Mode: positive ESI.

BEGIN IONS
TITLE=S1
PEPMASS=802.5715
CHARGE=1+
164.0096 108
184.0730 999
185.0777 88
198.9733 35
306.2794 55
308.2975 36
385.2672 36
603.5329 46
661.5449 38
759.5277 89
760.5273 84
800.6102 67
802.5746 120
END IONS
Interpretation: Precursor ion composition C47H81NO7P+; no structure assigned. RT = 9.4 min.
Fragment ions: 184.0730 = C5H15NO4P+ | 306.2794 = C20H36NO+ | 603.5329 = C39H71O4+ | 760.5273 = C44H75NO7P+ (loss of C3H6) | 802.5746 = C47H81NO7P+ (precursor)

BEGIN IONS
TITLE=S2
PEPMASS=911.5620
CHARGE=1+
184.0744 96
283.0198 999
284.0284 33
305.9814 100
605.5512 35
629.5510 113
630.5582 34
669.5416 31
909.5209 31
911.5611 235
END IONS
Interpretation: Ion C47H85NaO13P+, likely [M+Na]+ of C47H85O13P; structure open. RT = 10.0 min.
Fragment ions: 283.0198 = C6H13NaO9P+ | 629.5510 = C41H73O4+ | 911.5611 = C47H85NaO13P+ (precursor)

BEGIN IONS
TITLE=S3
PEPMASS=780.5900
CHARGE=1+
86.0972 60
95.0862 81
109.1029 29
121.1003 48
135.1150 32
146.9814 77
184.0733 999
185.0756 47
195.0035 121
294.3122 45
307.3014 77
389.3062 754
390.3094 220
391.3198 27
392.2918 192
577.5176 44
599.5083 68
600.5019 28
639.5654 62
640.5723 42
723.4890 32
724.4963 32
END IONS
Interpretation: Ion formula C45H83NO7P+; adduct and structure open. RT = 9.3 min.
Fragment ions: 86.0972 = C5H12N+ | 95.0862 = C7H11+ | 121.1003 = C9H13+ | 184.0733 = C5H15NO4P+ | 389.3062 = C25H41O3+ | 392.2918 = C20H43NO4P+ | 577.5176 = C37H69O4+

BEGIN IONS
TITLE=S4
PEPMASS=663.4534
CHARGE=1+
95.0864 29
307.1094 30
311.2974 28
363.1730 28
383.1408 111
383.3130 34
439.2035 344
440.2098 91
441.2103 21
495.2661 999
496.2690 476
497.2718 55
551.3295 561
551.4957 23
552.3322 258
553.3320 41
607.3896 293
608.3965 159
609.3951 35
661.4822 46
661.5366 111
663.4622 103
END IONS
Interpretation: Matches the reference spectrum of Tris(2,4-di-tert-butylphenyl)phosphate. Formula C42H63O4P, ion [M+H]+, structure CC(C)(C)c1ccc(OP(=O)(Oc2ccc(C(C)(C)C)cc2C(C)(C)C)Oc2ccc(C(C)(C)C)cc2C(C)(C)C)c(C(C)(C)C)c1. RT = 11.0 min.
Fragment ions: 383.1408 = C22H24O4P+ | 439.2035 = C26H32O4P+ | 495.2661 = C30H40O4P+ | 551.3295 = C34H48O4P+ | 607.3896 = C38H56O4P+ (loss of C4H8)

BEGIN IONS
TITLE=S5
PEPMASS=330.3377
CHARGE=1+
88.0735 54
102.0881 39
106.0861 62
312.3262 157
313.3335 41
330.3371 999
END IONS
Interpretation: Ion formula C20H44NO2+; adduct and structure open. RT = 7.2 min.
Fragment ions: 312.3262 = C20H42NO+ (loss of H2O) | 330.3371 = C20H44NO2+ (precursor)

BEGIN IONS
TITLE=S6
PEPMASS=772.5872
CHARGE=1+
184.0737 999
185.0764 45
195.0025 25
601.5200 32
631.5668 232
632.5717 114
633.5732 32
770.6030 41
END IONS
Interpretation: Ion formula C43H83NO8P+; adduct and structure open. Class: Glycerophospholipids. RT = 9.9 min.
Fragment ions: 184.0737 = C5H15NO4P+ | 631.5668 = C41H75O4+

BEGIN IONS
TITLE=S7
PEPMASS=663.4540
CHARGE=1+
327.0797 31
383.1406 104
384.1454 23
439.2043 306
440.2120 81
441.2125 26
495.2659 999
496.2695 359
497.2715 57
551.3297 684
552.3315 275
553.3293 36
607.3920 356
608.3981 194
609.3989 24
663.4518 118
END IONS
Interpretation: Putatively Tris(2,4-di-tert-butylphenyl)phosphate (C42H63O4P, [M+H]+): CC(C)(C)c1ccc(OP(=O)(Oc2ccc(C(C)(C)C)cc2C(C)(C)C)Oc2ccc(C(C)(C)C)cc2C(C)(C)C)c(C(C)(C)C)c1 A positional isomer or stereoisomer could give the same spectrum. RT = 11.9 min.
Fragment ions: 383.1406 = C22H24O4P+ | 439.2043 = C26H32O4P+ | 495.2659 = C30H40O4P+ | 551.3297 = C34H48O4P+ | 607.3920 = C38H56O4P+ (loss of C4H8) | 608.3981 = C38H57O4P+• | 663.4518 = C42H64O4P+ (precursor)

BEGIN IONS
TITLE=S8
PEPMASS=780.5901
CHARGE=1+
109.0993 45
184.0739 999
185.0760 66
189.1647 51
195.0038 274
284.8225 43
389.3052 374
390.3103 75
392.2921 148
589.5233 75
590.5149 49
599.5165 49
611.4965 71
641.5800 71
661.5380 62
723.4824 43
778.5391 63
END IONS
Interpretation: Level 4: C45H83NO7P+. RT = 10.3 min.
Fragment ions: 184.0739 = C5H15NO4P+ | 189.1647 = C14H21+ | 389.3052 = C25H41O3+ | 392.2921 = C20H43NO4P+ | 590.5149 = C37H68NO4+

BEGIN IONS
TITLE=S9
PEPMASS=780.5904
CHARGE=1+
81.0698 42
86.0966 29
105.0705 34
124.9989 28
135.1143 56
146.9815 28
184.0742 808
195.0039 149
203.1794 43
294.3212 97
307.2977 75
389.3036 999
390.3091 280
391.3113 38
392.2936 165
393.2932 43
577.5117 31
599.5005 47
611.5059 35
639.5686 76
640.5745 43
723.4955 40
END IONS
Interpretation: Ion formula C45H83NO7P+; adduct and structure open. RT = 9.8 min.
Fragment ions: 81.0698 = C6H9+ | 184.0742 = C5H15NO4P+ | 203.1794 = C15H23+ | 389.3036 = C25H41O3+

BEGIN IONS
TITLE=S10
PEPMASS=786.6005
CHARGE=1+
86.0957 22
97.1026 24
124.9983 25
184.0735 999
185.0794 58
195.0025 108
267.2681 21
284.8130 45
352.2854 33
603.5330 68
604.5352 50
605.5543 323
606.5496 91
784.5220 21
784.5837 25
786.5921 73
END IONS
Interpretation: phosphatidylcholine; PC 36:2; C44H84NO8P; [M+H]+. RT = 10.4 min.
Fragment ions: 184.0735 = C5H15NO4P+ | 603.5330 = C39H71O4+ | 605.5543 = C42H71NO+• | 786.5921 = C44H85NO8P+ (precursor)

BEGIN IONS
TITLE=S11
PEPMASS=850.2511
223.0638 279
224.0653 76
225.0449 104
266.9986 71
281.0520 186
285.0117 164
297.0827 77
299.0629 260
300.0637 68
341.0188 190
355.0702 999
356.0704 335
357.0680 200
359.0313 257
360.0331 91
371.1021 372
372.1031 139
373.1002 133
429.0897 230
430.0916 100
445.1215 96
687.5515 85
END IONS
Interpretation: Not annotated. RT = 11.0 min

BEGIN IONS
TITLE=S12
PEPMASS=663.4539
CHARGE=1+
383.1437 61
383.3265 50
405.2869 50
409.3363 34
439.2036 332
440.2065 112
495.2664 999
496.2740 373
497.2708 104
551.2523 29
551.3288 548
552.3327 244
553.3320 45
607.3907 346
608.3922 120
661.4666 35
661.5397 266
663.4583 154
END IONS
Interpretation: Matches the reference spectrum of Tris(2,4-di-tert-butylphenyl)phosphate. Formula C42H63O4P, ion [M+H]+, structure CC(C)(C)c1ccc(OP(=O)(Oc2ccc(C(C)(C)C)cc2C(C)(C)C)Oc2ccc(C(C)(C)C)cc2C(C)(C)C)c(C(C)(C)C)c1. RT = 10.9 min.
Fragment ions: 439.2036 = C26H32O4P+ | 495.2664 = C30H40O4P+ | 496.2740 = C30H41O4P+• | 551.3288 = C34H48O4P+ | 607.3907 = C38H56O4P+ (loss of C4H8) | 663.4583 = C42H64O4P+ (precursor)

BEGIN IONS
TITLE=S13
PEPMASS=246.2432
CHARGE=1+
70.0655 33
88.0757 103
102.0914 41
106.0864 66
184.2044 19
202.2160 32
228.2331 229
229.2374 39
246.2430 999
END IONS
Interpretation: Ion formula C14H32NO2+; adduct and structure open. RT = 5.2 min.
Fragment ions: 202.2160 = C12H28NO+ (loss of C2H4O) | 228.2331 = C14H30NO+ (loss of H2O) | 246.2430 = C14H32NO2+ (precursor)

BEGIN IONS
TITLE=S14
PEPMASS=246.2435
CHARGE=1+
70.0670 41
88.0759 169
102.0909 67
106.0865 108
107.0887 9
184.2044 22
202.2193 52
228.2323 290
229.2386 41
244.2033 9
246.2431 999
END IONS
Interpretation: Ion formula C14H32NO2+; adduct and structure open. Class: Fatty Acyls. RT = 5.2 min.
Fragment ions: 228.2323 = C14H30NO+ (loss of H2O) | 246.2431 = C14H32NO2+ (precursor)

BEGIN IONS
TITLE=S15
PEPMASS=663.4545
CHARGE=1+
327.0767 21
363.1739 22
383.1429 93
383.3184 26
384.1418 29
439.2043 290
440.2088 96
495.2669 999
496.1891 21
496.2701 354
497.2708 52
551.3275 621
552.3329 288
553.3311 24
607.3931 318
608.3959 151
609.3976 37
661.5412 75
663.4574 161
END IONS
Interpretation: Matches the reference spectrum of Tris(2,4-di-tert-butylphenyl)phosphate. Formula C42H63O4P, ion [M+H]+, structure CC(C)(C)c1ccc(OP(=O)(Oc2ccc(C(C)(C)C)cc2C(C)(C)C)Oc2ccc(C(C)(C)C)cc2C(C)(C)C)c(C(C)(C)C)c1. RT = 11.0 min.
Fragment ions: 439.2043 = C26H32O4P+ | 495.2669 = C30H40O4P+ | 551.3275 = C34H48O4P+ | 607.3931 = C38H56O4P+ (loss of C4H8) | 663.4574 = C42H64O4P+ (precursor)

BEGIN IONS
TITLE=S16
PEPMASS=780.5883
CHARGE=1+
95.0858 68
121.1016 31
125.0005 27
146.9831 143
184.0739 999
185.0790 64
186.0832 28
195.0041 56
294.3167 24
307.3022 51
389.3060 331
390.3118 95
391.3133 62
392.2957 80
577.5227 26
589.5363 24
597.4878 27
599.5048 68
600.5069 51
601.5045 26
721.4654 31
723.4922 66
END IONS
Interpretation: Ion formula C45H83NO7P+; adduct and structure open. Class: Glycerophospholipids. RT = 9.1 min.
Fragment ions: 95.0858 = C7H11+ | 184.0739 = C5H15NO4P+ | 389.3060 = C25H41O3+ | 392.2957 = C27H38NO+ | 599.5048 = C39H67O4+

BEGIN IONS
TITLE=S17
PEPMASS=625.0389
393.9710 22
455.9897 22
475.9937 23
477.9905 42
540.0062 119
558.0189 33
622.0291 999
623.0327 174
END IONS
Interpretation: Unassigned. RT = 6.7 min

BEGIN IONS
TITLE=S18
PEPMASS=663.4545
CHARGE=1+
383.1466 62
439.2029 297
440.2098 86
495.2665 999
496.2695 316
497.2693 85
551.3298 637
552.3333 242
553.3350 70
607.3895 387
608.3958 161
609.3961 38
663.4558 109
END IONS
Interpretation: [M+H]+ of Tris(2,4-di-tert-butylphenyl)phosphate (C42H63O4P); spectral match. CC(C)(C)c1ccc(OP(=O)(Oc2ccc(C(C)(C)C)cc2C(C)(C)C)Oc2ccc(C(C)(C)C)cc2C(C)(C)C)c(C(C)(C)C)c1 Regioisomers cannot be ruled out by MS2. RT = 11.9 min.
Fragment ions: 439.2029 = C26H32O4P+ | 495.2665 = C30H40O4P+ | 551.3298 = C34H48O4P+ | 607.3895 = C38H56O4P+ (loss of C4H8)

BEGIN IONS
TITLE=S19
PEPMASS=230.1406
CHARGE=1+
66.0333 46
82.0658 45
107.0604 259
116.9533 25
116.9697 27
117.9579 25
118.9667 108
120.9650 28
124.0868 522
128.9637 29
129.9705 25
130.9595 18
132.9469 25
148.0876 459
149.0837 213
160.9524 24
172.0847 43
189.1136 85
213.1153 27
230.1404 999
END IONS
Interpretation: Ion formula C12H16N5+; adduct and structure open. RT = 13.2 min.
Fragment ions: 66.0333 = C4H4N+ | 82.0658 = C5H8N+ | 107.0604 = C6H7N2+ | 124.0868 = C6H10N3+ | 148.0876 = C8H10N3+ (loss of C4H6N2) | 189.1136 = C10H13N4+ (loss of C2H3N) | 230.1404 = C12H16N5+ (precursor)

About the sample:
Acquired on: maXis
Sample metadata: blank or medium control
Sample: extract: ethanol; material: food; method: C18 RP-UPLC, Bruker maXis Impact QTOF
Study: ONR - Human Diet - QTOF
